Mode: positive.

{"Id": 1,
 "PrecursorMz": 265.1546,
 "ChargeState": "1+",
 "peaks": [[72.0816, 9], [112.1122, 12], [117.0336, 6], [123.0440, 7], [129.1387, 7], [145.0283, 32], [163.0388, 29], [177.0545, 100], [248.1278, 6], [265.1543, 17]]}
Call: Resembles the [M+H]+ spectrum of Caffeoyl putrescin (NCCCCNC(=O)C=Cc1ccc(O)c(O)c1, m/z 251.1390); the precursor differs by +CH2. So [M+H]+ of C14H20N2O3. The scaffold is a hypothesis. RT 1.0 min.
Assigned peaks: m/z 265.1543 C14H21N2O3+ (precursor); m/z 248.1278 C14H18NO3+ (loss of NH3); m/z 177.0545 C10H9O3+ (loss of C4H12N2); m/z 163.0388 C9H7O3+; m/z 145.0283 C9H5O2+; m/z 117.0336 C8H5O+; m/z 72.0816 C4H10N+

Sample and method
Species: Solanum tuberosum
Mass spectrometer: Orbitrap
Run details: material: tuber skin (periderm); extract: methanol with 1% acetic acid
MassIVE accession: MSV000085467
